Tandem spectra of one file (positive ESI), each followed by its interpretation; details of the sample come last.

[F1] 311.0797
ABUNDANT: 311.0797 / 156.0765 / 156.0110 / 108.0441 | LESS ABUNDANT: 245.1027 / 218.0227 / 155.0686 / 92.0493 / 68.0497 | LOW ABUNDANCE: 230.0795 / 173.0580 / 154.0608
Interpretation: C12H14N4O4S, seen as [M+H]+. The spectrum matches Sulfadimethoxine, COc1cc(NS(=O)(=O)c2ccc(N)cc2)nc(OC)n1 (MSI level 2). The isomer Sulfadoxine (COc1ncnc(NS(=O)(=O)c2ccc(N)cc2)c1OC) fits about as well. (Benzene and substituted derivatives). Observed at 3.6 min.
Peak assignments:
92.0493 = C6H6N+
108.0441 = C6H6NO+
154.0608 = C6H8N3O2+
156.0110 = C6H6NO2S+
156.0765 = C6H10N3O2+
218.0227 = C6H8N3O4S+
245.1027 = C12H13N4O2+
311.0797 = C12H15N4O4S+ precursor

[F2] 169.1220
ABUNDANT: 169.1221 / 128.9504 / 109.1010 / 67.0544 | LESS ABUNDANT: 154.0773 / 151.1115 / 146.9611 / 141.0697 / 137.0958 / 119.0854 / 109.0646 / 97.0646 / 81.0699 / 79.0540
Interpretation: Ion formula C10H17O2+; adduct and structure open. Observed at 3.7 min.
Peak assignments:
67.0544 = C5H7+
79.0540 = C6H7+
81.0699 = C6H9+
97.0646 = C6H9O+
109.0646 = C7H9O+
109.1010 = C8H13+
119.0854 = C9H11+
137.0958 = C9H13O+
151.1115 = C10H15O+
169.1221 = C10H17O2+ precursor

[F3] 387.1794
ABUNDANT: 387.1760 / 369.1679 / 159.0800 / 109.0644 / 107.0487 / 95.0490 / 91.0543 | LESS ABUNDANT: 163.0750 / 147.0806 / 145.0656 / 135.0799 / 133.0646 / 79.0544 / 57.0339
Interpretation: No annotation. Observed at 3.7 min.

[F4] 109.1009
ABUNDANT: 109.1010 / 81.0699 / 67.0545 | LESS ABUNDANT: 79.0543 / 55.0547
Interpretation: Ion formula C8H13+; adduct and structure open. Observed at 3.7 min.
Peak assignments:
55.0547 = C4H7+
67.0545 = C5H7+
79.0543 = C6H7+
81.0699 = C6H9+
109.1010 = C8H13+ precursor

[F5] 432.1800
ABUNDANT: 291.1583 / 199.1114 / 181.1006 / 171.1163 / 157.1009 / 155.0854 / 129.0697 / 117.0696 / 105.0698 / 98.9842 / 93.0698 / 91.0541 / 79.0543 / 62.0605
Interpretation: Precursor ion composition C26H26NO5+; no structure assigned. Observed at 3.7 min.
Peak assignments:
62.0605 = C2H8NO+
79.0543 = C6H7+
91.0541 = C7H7+
93.0698 = C7H9+
105.0698 = C8H9+
117.0696 = C9H9+
129.0697 = C10H9+
155.0854 = C12H11+
157.1009 = C12H13+
171.1163 = C13H15+
181.1006 = C14H13+
199.1114 = C14H15O+

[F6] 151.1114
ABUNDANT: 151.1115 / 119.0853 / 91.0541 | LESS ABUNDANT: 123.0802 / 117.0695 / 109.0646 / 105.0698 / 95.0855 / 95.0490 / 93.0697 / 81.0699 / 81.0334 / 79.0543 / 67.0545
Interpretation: Ion formula C10H15O+; adduct and structure open. May be an in-source fragment of F2. Observed at 3.7 min.
Peak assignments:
67.0545 = C5H7+
79.0543 = C6H7+
81.0334 = C5H5O+
81.0699 = C6H9+
91.0541 = C7H7+
93.0697 = C7H9+
95.0490 = C6H7O+
95.0855 = C7H11+
105.0698 = C8H9+
109.0646 = C7H9O+
117.0695 = C9H9+
119.0853 = C9H11+
123.0802 = C8H11O+
151.1115 = C10H15O+ precursor

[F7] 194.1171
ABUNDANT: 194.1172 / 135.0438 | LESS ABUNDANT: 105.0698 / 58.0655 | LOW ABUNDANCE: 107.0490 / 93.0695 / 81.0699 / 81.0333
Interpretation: Ion formula C11H16NO2+; adduct and structure open. Observed at 3.7 min.
Peak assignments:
58.0655 = C3H8N+
81.0333 = C5H5O+
81.0699 = C6H9+
93.0695 = C7H9+
105.0698 = C8H9+
107.0490 = C7H7O+
135.0438 = C8H7O2+
194.1172 = C11H16NO2+ precursor
Structure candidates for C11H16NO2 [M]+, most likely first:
(4-carboxyphenyl)methyl-trimethylazanium, C[N+](C)(C)Cc1ccc(C(=O)O)cc1: 30%
not listed: 70%

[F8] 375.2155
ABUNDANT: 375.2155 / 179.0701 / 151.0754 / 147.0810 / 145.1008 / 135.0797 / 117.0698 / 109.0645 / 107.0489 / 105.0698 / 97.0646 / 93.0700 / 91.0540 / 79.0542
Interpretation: Level 4: C22H31O5+. Observed at 3.8 min.
Peak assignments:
79.0542 = C6H7+
91.0540 = C7H7+
93.0700 = C7H9+
97.0646 = C6H9O+
105.0698 = C8H9+
107.0489 = C7H7O+
109.0645 = C7H9O+
117.0698 = C9H9+
135.0797 = C9H11O+
145.1008 = C11H13+
147.0810 = C10H11O+
151.0754 = C9H11O2+
179.0701 = C10H11O3+
375.2155 = C22H31O5+ precursor

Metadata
Sample origin: Mus musculus
Instrument: Q Exactive
Preparation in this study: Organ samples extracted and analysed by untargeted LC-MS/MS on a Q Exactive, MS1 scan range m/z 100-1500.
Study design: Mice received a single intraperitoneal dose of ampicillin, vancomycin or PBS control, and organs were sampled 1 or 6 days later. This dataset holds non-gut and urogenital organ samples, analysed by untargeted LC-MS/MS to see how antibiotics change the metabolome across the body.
Material: heart
Sex: female
Data set: ABX 3D Mouse Plates 22-28
Tags: 3DMouse
Repository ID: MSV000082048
